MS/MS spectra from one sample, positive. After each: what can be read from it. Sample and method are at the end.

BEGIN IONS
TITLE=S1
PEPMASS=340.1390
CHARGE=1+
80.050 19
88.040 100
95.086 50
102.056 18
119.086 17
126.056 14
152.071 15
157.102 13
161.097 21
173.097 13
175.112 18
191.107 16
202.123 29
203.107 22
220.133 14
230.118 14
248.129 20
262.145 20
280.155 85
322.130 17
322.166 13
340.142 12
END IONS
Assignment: Composition C16H22NO7+; not identified further. (p = 0.99). RT 4.7 min.
Assigned peaks: m/z 80.050 C5H6N+; m/z 88.040 C3H6NO2+; m/z 95.086 C7H11+; m/z 102.056 C4H8NO2+; m/z 119.086 C9H11+; m/z 126.056 C6H8NO2+; m/z 152.071 C8H10NO2+; m/z 157.102 C12H13+; m/z 161.097 C11H13O+; m/z 173.097 C12H13O+; m/z 175.112 C12H15O+; m/z 191.107 C12H15O2+; m/z 202.123 C13H16NO+; m/z 203.107 C13H15O2+; m/z 220.133 C13H18NO2+; m/z 230.118 C14H16NO2+; m/z 248.129 C14H18NO3+ loss of C2H4O4; m/z 262.145 C15H20NO3+ loss of CH2O4; m/z 322.130 C16H20NO6+ loss of H2O; m/z 340.142 C16H22NO7+ precursor

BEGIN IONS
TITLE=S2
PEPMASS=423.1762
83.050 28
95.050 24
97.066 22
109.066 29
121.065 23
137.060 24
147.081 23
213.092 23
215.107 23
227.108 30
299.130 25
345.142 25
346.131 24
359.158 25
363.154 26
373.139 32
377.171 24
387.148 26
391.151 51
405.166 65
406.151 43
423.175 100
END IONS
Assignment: Not annotated. RT 4.7 min.

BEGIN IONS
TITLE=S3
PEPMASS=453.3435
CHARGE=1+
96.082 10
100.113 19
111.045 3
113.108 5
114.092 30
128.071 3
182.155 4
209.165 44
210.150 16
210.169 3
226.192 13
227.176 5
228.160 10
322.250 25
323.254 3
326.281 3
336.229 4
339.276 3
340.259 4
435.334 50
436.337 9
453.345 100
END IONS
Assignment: Composition C24H45N4O4+; not identified further. Class: Lactams. (p = 0.99). RT 4.7 min.
Assigned peaks: m/z 96.082 C6H10N+; m/z 100.113 C6H14N+; m/z 111.045 C6H7O2+; m/z 113.108 C6H13N2+; m/z 114.092 C6H12NO+; m/z 128.071 C6H10NO2+; m/z 182.155 C11H20NO+; m/z 209.165 C12H21N2O+; m/z 210.150 C12H20NO2+; m/z 226.192 C12H24N3O+; m/z 227.176 C12H23N2O2+; m/z 228.160 C12H22NO3+; m/z 322.250 C18H32N3O2+; m/z 326.281 C18H36N3O2+; m/z 336.229 C18H30N3O3+; m/z 339.276 C18H35N4O2+; m/z 435.334 C24H43N4O3+ loss of H2O; m/z 453.345 C24H45N4O4+ precursor

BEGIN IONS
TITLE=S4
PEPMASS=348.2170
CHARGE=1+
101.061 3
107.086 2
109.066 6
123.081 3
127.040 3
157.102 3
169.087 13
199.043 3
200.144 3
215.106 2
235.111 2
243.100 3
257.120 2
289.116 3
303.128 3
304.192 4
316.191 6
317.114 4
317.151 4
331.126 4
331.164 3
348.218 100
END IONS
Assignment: Composition C20H30NO4+; not identified further. (p = 0.99). RT 4.7 min.
Assigned peaks: m/z 101.061 C5H9O2+; m/z 107.086 C8H11+; m/z 109.066 C7H9O+; m/z 127.040 C6H7O3+; m/z 157.102 C12H13+; m/z 169.087 C9H13O3+; m/z 200.144 C14H18N+; m/z 304.192 C18H26NO3+ loss of C2H4O; m/z 316.191 C19H26NO3+ loss of CH4O; m/z 348.218 C20H30NO4+ precursor

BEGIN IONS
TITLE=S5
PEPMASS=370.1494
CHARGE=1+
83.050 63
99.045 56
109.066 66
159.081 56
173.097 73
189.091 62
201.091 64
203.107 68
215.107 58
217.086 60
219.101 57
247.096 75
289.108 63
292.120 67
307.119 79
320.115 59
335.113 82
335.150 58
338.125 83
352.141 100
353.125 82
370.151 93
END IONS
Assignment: Composition C17H24NO8+; not identified further. (p = 0.99). RT 4.7 min.
Assigned peaks: m/z 83.050 C5H7O+; m/z 99.045 C5H7O2+; m/z 109.066 C7H9O+; m/z 159.081 C11H11O+; m/z 173.097 C12H13O+; m/z 189.091 C12H13O2+; m/z 201.091 C13H13O2+; m/z 203.107 C13H15O2+; m/z 215.107 C14H15O2+; m/z 217.086 C13H13O3+; m/z 289.108 C16H17O5+ loss of CH7NO3; m/z 292.120 C15H18NO5+ loss of C2H6O3; m/z 307.119 C16H19O6+ loss of CH5NO2; m/z 320.115 C16H18NO6+ loss of CH6O2; m/z 335.113 C17H19O7+ loss of H2O + NH3; m/z 338.125 C16H20NO7+ loss of CH4O; m/z 352.141 C17H22NO7+ loss of H2O; m/z 353.125 C17H21O8+ loss of NH3; m/z 370.151 C17H24NO8+ precursor

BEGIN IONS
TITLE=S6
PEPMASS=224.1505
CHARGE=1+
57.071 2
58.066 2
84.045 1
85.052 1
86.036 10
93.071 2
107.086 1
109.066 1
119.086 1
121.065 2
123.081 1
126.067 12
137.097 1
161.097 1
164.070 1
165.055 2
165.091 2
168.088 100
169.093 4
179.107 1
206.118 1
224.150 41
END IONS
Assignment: Ion C10H18N5O+, likely [M+H]+ of C10H17N5O; structure open. (p = 0.98). RT 4.7 min.
Chance of each structure for C10H17N5O [M+H]+: CC(C)(C)Nc1nc(NC2CC2)nc(=O)[nH]1 0.49; C=CCOc1nc(N)nc(NC(C)(C)C)n1 (in silico) 0.04; not listed 0.47
Assigned peaks: m/z 126.067 C5H8N3O+ loss of C5H10N2; m/z 168.088 C6H10N5O+ loss of C4H8; m/z 224.150 C10H18N5O+ precursor

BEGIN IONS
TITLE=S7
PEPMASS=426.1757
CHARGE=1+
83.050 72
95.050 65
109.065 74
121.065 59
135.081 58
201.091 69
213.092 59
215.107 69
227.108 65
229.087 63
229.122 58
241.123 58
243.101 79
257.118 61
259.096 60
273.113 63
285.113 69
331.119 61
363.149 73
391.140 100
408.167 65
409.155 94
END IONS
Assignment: Composition C20H28NO9+; not identified further. (p = 1.00). RT 4.9 min.
Assigned peaks: m/z 83.050 C5H7O+; m/z 95.050 C6H7O+; m/z 109.065 C7H9O+; m/z 121.065 C8H9O+; m/z 201.091 C13H13O2+; m/z 213.092 C14H13O2+; m/z 215.107 C14H15O2+; m/z 227.108 C15H15O2+; m/z 229.087 C14H13O3+; m/z 229.122 C15H17O2+; m/z 241.123 C16H17O2+; m/z 257.118 C16H17O3+; m/z 273.113 C16H17O4+; m/z 285.113 C17H17O4+; m/z 331.119 C18H19O6+ loss of C2H9NO3; m/z 391.140 C20H23O8+ loss of H2O + NH3; m/z 408.167 C20H26NO8+ loss of H2O

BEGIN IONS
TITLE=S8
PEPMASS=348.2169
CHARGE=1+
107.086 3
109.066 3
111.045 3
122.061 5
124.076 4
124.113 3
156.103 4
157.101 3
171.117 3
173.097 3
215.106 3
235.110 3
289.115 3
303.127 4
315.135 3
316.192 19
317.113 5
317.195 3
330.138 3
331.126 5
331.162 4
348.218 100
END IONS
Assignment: Composition C20H30NO4+; not identified further. (p = 0.98). RT 4.9 min.
Assigned peaks: m/z 107.086 C8H11+; m/z 109.066 C7H9O+; m/z 111.045 C6H7O2+; m/z 156.103 C8H14NO2+; m/z 157.101 C12H13+; m/z 171.117 C13H15+; m/z 173.097 C12H13O+; m/z 316.192 C19H26NO3+ loss of CH4O; m/z 348.218 C20H30NO4+ precursor

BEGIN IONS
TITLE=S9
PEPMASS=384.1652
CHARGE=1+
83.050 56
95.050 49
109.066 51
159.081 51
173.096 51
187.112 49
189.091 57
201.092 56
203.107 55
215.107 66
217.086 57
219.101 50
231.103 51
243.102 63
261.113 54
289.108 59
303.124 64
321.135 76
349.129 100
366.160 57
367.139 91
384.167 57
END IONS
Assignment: Composition C18H26NO8+; not identified further. (p = 1.00). RT 5.0 min.
Assigned peaks: m/z 83.050 C5H7O+; m/z 95.050 C6H7O+; m/z 109.066 C7H9O+; m/z 159.081 C11H11O+; m/z 173.096 C12H13O+; m/z 187.112 C13H15O+; m/z 189.091 C12H13O2+; m/z 201.092 C13H13O2+; m/z 203.107 C13H15O2+; m/z 215.107 C14H15O2+; m/z 217.086 C13H13O3+; m/z 231.103 C14H15O3+; m/z 243.102 C15H15O3+; m/z 261.113 C15H17O4+; m/z 289.108 C16H17O5+ loss of C2H9NO3; m/z 303.124 C17H19O5+ loss of CH7NO3; m/z 321.135 C17H21O6+ loss of CH5NO2; m/z 349.129 C18H21O7+ loss of H2O + NH3; m/z 367.139 C18H23O8+ loss of NH3; m/z 384.167 C18H26NO8+ precursor

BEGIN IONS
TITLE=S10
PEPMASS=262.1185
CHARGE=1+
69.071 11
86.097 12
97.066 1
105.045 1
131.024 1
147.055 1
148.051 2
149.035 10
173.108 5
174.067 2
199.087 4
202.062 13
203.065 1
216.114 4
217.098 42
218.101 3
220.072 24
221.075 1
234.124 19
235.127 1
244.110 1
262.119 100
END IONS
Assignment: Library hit: Imazapyr; C13H15N3O3; [M+H]+; CC(C)C1(C)N=C(c2ncccc2C(=O)O)NC1=O. RT 5.1 min.
Assigned peaks: m/z 69.071 C5H9+; m/z 86.097 C5H12N+; m/z 97.066 C6H9O+; m/z 105.045 C6H5N2+; m/z 147.055 C8H7N2O+; m/z 148.051 C7H6N3O+; m/z 149.035 C7H5N2O2+; m/z 173.108 C11H13N2+ loss of C2H3NO3; m/z 174.067 C9H8N3O+ loss of C4H8O2; m/z 199.087 C12H11N2O+ loss of CH5NO2; m/z 202.062 C10H8N3O2+ loss of C3H8O; m/z 216.114 C12H14N3O+ loss of CH2O2; m/z 217.098 C12H13N2O2+ loss of CH3NO; m/z 220.072 C10H10N3O3+ loss of C3H6; m/z 234.124 C12H16N3O2+ loss of CO; m/z 244.110 C13H14N3O2+ loss of H2O; m/z 262.119 C13H16N3O3+ precursor

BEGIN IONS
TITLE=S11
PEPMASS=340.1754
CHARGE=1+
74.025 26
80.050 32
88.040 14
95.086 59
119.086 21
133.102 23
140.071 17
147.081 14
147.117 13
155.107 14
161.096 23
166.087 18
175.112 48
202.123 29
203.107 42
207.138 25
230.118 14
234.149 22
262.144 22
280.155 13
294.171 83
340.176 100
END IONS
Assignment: Ion C17H26NO6+, likely [M+H]+ of C17H25NO6; structure open. Class: Carboxylic acids and derivatives. (p = 0.81). RT 5.1 min.
Assigned peaks: m/z 74.025 C2H4NO2+; m/z 80.050 C5H6N+; m/z 88.040 C3H6NO2+; m/z 95.086 C7H11+; m/z 119.086 C9H11+; m/z 140.071 C7H10NO2+; m/z 147.081 C10H11O+; m/z 147.117 C11H15+; m/z 155.107 C9H15O2+; m/z 161.096 C11H13O+; m/z 166.087 C9H12NO2+; m/z 175.112 C12H15O+; m/z 202.123 C13H16NO+; m/z 203.107 C13H15O2+; m/z 207.138 C13H19O2+; m/z 230.118 C14H16NO2+; m/z 234.149 C14H20NO2+; m/z 262.144 C15H20NO3+ loss of C2H6O3; m/z 280.155 C15H22NO4+ loss of C2H4O2; m/z 294.171 C16H24NO4+ loss of CH2O2; m/z 340.176 C17H26NO6+ precursor

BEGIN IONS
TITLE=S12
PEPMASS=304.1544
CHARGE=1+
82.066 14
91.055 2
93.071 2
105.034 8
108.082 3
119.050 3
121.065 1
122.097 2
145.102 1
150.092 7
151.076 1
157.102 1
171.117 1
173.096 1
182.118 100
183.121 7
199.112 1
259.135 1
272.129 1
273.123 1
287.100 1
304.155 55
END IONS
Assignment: Putatively Cocaine (C17H21NO4, [M+H]+): COC(=O)C1C(OC(=O)c2ccccc2)CC2CCC1N2C. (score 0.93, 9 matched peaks). RT 5.1 min.
Assigned peaks: m/z 82.066 C5H8N+; m/z 91.055 C7H7+; m/z 93.071 C7H9+; m/z 105.034 C7H5O+ benzoyl; m/z 108.082 C7H10N+; m/z 119.050 C8H7O+; m/z 122.097 C8H12N+; m/z 150.092 C9H12NO+; m/z 182.118 C10H16NO2+ (piece *C1CC2CCC(C1C(=O)OC)N2C); m/z 272.129 C16H18NO3+ loss of CH4O; m/z 304.155 C17H22NO4+ precursor

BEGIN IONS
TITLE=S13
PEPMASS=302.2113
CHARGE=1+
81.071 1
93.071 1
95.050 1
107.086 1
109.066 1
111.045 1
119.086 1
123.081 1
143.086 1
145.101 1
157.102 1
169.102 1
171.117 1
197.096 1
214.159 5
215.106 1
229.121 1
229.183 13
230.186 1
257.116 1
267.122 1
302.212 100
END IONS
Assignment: Composition C19H28NO2+; not identified further. (p = 0.96). RT 5.2 min.
Assigned peaks: m/z 81.071 C6H9+; m/z 93.071 C7H9+; m/z 95.050 C6H7O+; m/z 107.086 C8H11+; m/z 109.066 C7H9O+; m/z 111.045 C6H7O2+; m/z 119.086 C9H11+; m/z 143.086 C11H11+; m/z 157.102 C12H13+; m/z 169.102 C13H13+; m/z 171.117 C13H15+; m/z 214.159 C15H20N+ loss of C4H8O2; m/z 229.183 C16H23N+•; m/z 302.212 C19H28NO2+ precursor

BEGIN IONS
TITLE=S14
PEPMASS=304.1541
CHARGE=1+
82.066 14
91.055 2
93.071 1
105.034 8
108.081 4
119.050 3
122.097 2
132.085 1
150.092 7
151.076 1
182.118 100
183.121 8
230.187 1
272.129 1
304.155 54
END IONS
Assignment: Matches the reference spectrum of Cocaine. Formula C17H21NO4, ion [M+H]+, structure COC(=O)C1C(OC(=O)c2ccccc2)CC2CCC1N2C. Class: Benzenoids / Benzene and substituted derivatives. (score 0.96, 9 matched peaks). RT 5.3 min.
Assigned peaks: m/z 82.066 C5H8N+; m/z 91.055 C7H7+; m/z 93.071 C7H9+; m/z 105.034 C7H5O+ benzoyl; m/z 108.081 C7H10N+; m/z 119.050 C8H7O+; m/z 122.097 C8H12N+; m/z 150.092 C9H12NO+; m/z 182.118 C10H16NO2+ (piece *C1CC2CCC(C1C(=O)OC)N2C); m/z 272.129 C16H18NO3+ loss of CH4O; m/z 304.155 C17H22NO4+ precursor

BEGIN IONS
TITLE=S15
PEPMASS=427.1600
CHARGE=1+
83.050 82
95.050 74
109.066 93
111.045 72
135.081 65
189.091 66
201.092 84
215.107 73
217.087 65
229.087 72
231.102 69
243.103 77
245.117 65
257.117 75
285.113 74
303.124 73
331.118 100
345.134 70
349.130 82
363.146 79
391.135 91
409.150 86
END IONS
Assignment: Ion C20H27O10+, likely [M+H]+ of C20H26O10; structure open. (p = 0.98). RT 5.4 min.
Assigned peaks: m/z 83.050 C5H7O+; m/z 95.050 C6H7O+; m/z 109.066 C7H9O+; m/z 111.045 C6H7O2+; m/z 189.091 C12H13O2+; m/z 201.092 C13H13O2+; m/z 215.107 C14H15O2+; m/z 217.087 C13H13O3+; m/z 229.087 C14H13O3+; m/z 243.103 C15H15O3+; m/z 245.117 C15H17O3+; m/z 285.113 C17H17O4+; m/z 303.124 C17H19O5+; m/z 331.118 C18H19O6+ loss of C2H8O4; m/z 345.134 C19H21O6+ loss of CH6O4; m/z 349.130 C18H21O7+ loss of C2H6O3; m/z 363.146 C19H23O7+ loss of CH2O2 + H2O; m/z 409.150 C20H25O9+ loss of H2O

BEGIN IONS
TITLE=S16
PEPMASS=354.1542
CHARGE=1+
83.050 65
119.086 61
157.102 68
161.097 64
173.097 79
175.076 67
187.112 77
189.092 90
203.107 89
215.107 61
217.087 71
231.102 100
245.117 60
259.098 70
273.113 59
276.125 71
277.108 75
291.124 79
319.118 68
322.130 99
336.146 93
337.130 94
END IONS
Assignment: Composition C17H24NO7+; not identified further. (p = 1.00). RT 5.4 min.
Assigned peaks: m/z 83.050 C5H7O+; m/z 119.086 C9H11+; m/z 157.102 C12H13+; m/z 161.097 C11H13O+; m/z 173.097 C12H13O+; m/z 175.076 C11H11O2+; m/z 187.112 C13H15O+; m/z 189.092 C12H13O2+; m/z 203.107 C13H15O2+; m/z 215.107 C14H15O2+; m/z 217.087 C13H13O3+; m/z 231.102 C14H15O3+; m/z 259.098 C15H15O4+ loss of C2H9NO3; m/z 273.113 C16H17O4+ loss of CH7NO3; m/z 276.125 C15H18NO4+ loss of C2H6O3; m/z 277.108 C15H17O5+ loss of C2H7NO2; m/z 291.124 C16H19O5+ loss of CH5NO2; m/z 319.118 C17H19O6+ loss of H2O + NH3; m/z 322.130 C16H20NO6+ loss of CH4O; m/z 336.146 C17H22NO6+ loss of H2O; m/z 337.130 C17H21O7+ loss of NH3

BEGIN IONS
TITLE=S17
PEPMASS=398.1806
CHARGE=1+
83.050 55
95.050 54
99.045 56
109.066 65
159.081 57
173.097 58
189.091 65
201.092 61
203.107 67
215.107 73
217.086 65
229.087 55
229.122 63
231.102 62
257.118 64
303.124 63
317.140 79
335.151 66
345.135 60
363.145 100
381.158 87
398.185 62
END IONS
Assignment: Best ion formula, uncertain: C19H28NO8+. (p = 0.82). RT 5.4 min.
Assigned peaks: m/z 83.050 C5H7O+; m/z 95.050 C6H7O+; m/z 99.045 C5H7O2+; m/z 109.066 C7H9O+; m/z 159.081 C11H11O+; m/z 173.097 C12H13O+; m/z 189.091 C12H13O2+; m/z 201.092 C13H13O2+; m/z 203.107 C13H15O2+; m/z 215.107 C14H15O2+; m/z 217.086 C13H13O3+; m/z 229.122 C15H17O2+; m/z 257.118 C16H17O3+; m/z 303.124 C17H19O5+ loss of C2H9NO3; m/z 317.140 C18H21O5+ loss of CH7NO3; m/z 335.151 C18H23O6+ loss of CH5NO2; m/z 345.135 C19H21O6+ loss of 2 H2O + NH3; m/z 363.145 C19H23O7+ loss of H2O + NH3; m/z 381.158 C19H25O8+ loss of NH3; m/z 398.185 C19H28NO8+ precursor

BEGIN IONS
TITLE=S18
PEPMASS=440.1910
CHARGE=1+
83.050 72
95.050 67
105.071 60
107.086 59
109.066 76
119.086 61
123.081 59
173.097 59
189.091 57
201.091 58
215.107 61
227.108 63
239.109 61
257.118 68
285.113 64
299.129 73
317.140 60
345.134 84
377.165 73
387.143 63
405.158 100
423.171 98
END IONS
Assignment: Ion C21H30NO9+, likely [M+NH4]+ of C21H26O9; structure open. (p = 0.96). RT 5.6 min.
Assigned peaks: m/z 83.050 C5H7O+; m/z 95.050 C6H7O+; m/z 105.071 C8H9+; m/z 107.086 C8H11+; m/z 109.066 C7H9O+; m/z 119.086 C9H11+; m/z 173.097 C12H13O+; m/z 189.091 C12H13O2+; m/z 201.091 C13H13O2+; m/z 215.107 C14H15O2+; m/z 227.108 C15H15O2+; m/z 239.109 C16H15O2+; m/z 257.118 C16H17O3+; m/z 299.129 C18H19O4+; m/z 317.140 C18H21O5+; m/z 345.134 C19H21O6+ loss of C2H9NO3; m/z 405.158 C21H25O8+ loss of H2O + NH3

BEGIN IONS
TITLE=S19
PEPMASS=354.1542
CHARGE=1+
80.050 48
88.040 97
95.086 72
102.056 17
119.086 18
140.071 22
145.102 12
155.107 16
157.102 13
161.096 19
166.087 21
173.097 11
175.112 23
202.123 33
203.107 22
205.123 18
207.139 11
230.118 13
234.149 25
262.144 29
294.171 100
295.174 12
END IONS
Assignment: Composition C17H24NO7+; not identified further. (p = 0.97). RT 5.6 min.
Assigned peaks: m/z 80.050 C5H6N+; m/z 88.040 C3H6NO2+; m/z 95.086 C7H11+; m/z 102.056 C4H8NO2+; m/z 119.086 C9H11+; m/z 140.071 C7H10NO2+; m/z 155.107 C9H15O2+; m/z 157.102 C12H13+; m/z 161.096 C11H13O+; m/z 166.087 C9H12NO2+; m/z 173.097 C12H13O+; m/z 175.112 C12H15O+; m/z 202.123 C13H16NO+; m/z 203.107 C13H15O2+; m/z 205.123 C13H17O2+; m/z 207.139 C13H19O2+; m/z 230.118 C14H16NO2+; m/z 234.149 C14H20NO2+; m/z 262.144 C15H20NO3+ loss of C2H4O4

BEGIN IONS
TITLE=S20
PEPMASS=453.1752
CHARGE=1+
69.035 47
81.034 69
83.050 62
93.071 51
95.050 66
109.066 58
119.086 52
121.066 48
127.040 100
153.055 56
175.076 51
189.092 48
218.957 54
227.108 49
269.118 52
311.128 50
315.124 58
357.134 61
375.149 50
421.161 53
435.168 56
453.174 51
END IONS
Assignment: Unassigned. RT 5.6 min.

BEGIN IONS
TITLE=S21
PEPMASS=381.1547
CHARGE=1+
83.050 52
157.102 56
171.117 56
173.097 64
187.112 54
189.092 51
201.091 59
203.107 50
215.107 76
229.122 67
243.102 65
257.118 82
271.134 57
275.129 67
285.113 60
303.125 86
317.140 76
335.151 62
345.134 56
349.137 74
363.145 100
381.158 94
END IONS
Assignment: Ion C19H25O8+, likely [M+H]+ of C19H24O8; structure open. (p = 0.95). RT 5.7 min.
Assigned peaks: m/z 83.050 C5H7O+; m/z 157.102 C12H13+; m/z 171.117 C13H15+; m/z 173.097 C12H13O+; m/z 187.112 C13H15O+; m/z 189.092 C12H13O2+; m/z 201.091 C13H13O2+; m/z 203.107 C13H15O2+; m/z 215.107 C14H15O2+; m/z 243.102 C15H15O3+; m/z 257.118 C16H17O3+; m/z 271.134 C17H19O3+; m/z 275.129 C16H19O4+; m/z 285.113 C17H17O4+ loss of C2H8O4; m/z 303.125 C17H19O5+ loss of C2H6O3; m/z 317.140 C18H21O5+ loss of CH2O2 + H2O; m/z 335.151 C18H23O6+ loss of CH2O2; m/z 345.134 C19H21O6+ loss of 2 H2O; m/z 363.145 C19H23O7+ loss of H2O; m/z 381.158 C19H25O8+ precursor

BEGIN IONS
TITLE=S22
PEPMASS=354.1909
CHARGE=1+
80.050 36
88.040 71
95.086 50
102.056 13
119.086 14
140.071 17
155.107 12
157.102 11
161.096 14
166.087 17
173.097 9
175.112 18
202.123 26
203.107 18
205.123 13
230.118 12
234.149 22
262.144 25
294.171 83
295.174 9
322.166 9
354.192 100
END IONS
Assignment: Ion C18H28NO6+, likely [M+H]+ of C18H27NO6; structure open. (p = 0.97). RT 5.7 min.
Chance of each structure for C18H27NO6 [M+H]+: COC(=O)CC1C(C(C)=CC=CC(C)C(=O)OC)CNC1C(=O)OC (in silico) 0.14; not listed 0.86
Assigned peaks: m/z 80.050 C5H6N+; m/z 88.040 C3H6NO2+; m/z 95.086 C7H11+; m/z 102.056 C4H8NO2+; m/z 119.086 C9H11+; m/z 140.071 C7H10NO2+; m/z 155.107 C9H15O2+; m/z 157.102 C12H13+; m/z 161.096 C11H13O+; m/z 166.087 C9H12NO2+; m/z 173.097 C12H13O+; m/z 175.112 C12H15O+; m/z 202.123 C13H16NO+; m/z 203.107 C13H15O2+; m/z 205.123 C13H17O2+; m/z 234.149 C14H20NO2+; m/z 262.144 C15H20NO3+ loss of C3H8O3; m/z 294.171 C16H24NO4+ loss of C2H4O2; m/z 322.166 C17H24NO5+ loss of CH4O; m/z 354.192 C18H28NO6+ precursor

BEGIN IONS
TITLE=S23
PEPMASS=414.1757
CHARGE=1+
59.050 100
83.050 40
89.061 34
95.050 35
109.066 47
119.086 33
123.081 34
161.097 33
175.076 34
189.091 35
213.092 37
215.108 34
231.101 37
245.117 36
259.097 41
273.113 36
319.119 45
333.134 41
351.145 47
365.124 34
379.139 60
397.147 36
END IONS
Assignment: Ion C19H28NO9+, likely [M+NH4]+ of C19H24O9; structure open. (p = 0.99). RT 5.7 min.
Assigned peaks: m/z 59.050 C3H7O+; m/z 83.050 C5H7O+; m/z 89.061 C4H9O2+; m/z 95.050 C6H7O+; m/z 109.066 C7H9O+; m/z 119.086 C9H11+; m/z 161.097 C11H13O+; m/z 175.076 C11H11O2+; m/z 189.091 C12H13O2+; m/z 213.092 C14H13O2+; m/z 215.108 C14H15O2+; m/z 245.117 C15H17O3+; m/z 273.113 C16H17O4+; m/z 319.119 C17H19O6+ loss of C2H9NO3; m/z 333.134 C18H21O6+ loss of CH7NO3; m/z 351.145 C18H23O7+ loss of CH5NO2; m/z 365.124 C18H21O8+ loss of CH7NO

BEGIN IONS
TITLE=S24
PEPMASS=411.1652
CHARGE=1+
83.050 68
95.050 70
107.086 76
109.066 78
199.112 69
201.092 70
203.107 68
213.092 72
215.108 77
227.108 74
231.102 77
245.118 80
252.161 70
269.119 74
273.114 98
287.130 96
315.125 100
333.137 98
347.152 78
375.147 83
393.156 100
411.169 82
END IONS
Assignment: Ion C20H27O9+, likely [M+H]+ of C20H26O9; structure open. (p = 0.96). RT 5.9 min.
Assigned peaks: m/z 83.050 C5H7O+; m/z 95.050 C6H7O+; m/z 107.086 C8H11+; m/z 109.066 C7H9O+; m/z 199.112 C14H15O+; m/z 201.092 C13H13O2+; m/z 203.107 C13H15O2+; m/z 213.092 C14H13O2+; m/z 215.108 C14H15O2+; m/z 227.108 C15H15O2+; m/z 231.102 C14H15O3+; m/z 245.118 C15H17O3+; m/z 269.119 C17H17O3+; m/z 273.114 C16H17O4+; m/z 287.130 C17H19O4+; m/z 315.125 C18H19O5+ loss of C2H8O4; m/z 375.147 C20H23O7+ loss of 2 H2O; m/z 393.156 C20H25O8+ loss of H2O; m/z 411.169 C20H27O9+ precursor

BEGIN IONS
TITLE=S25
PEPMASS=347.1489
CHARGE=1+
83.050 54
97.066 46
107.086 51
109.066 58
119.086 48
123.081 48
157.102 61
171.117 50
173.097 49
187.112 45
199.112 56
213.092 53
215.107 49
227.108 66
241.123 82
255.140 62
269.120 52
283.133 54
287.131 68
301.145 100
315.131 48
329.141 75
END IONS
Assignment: Composition C19H23O6+; not identified further. (p = 1.00). RT 5.9 min.
Assigned peaks: m/z 83.050 C5H7O+; m/z 97.066 C6H9O+; m/z 107.086 C8H11+; m/z 109.066 C7H9O+; m/z 119.086 C9H11+; m/z 157.102 C12H13+; m/z 171.117 C13H15+; m/z 173.097 C12H13O+; m/z 187.112 C13H15O+; m/z 199.112 C14H15O+; m/z 213.092 C14H13O2+; m/z 215.107 C14H15O2+; m/z 227.108 C15H15O2+; m/z 241.123 C16H17O2+; m/z 255.140 C17H19O2+ loss of C2H4O4; m/z 269.120 C17H17O3+ loss of C2H6O3; m/z 283.133 C18H19O3+ loss of CH2O2 + H2O; m/z 301.145 C18H21O4+ loss of CH2O2; m/z 329.141 C19H21O5+ loss of H2O

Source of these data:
Listed for the study as a whole: Synechococcus, environmental samples
Mass spectrometer: Q Exactive
Run details: method: Pos mode, MS2; material: marine DOM
Title: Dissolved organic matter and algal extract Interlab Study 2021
Keywords: Marine water, Phytoplankton
Accession: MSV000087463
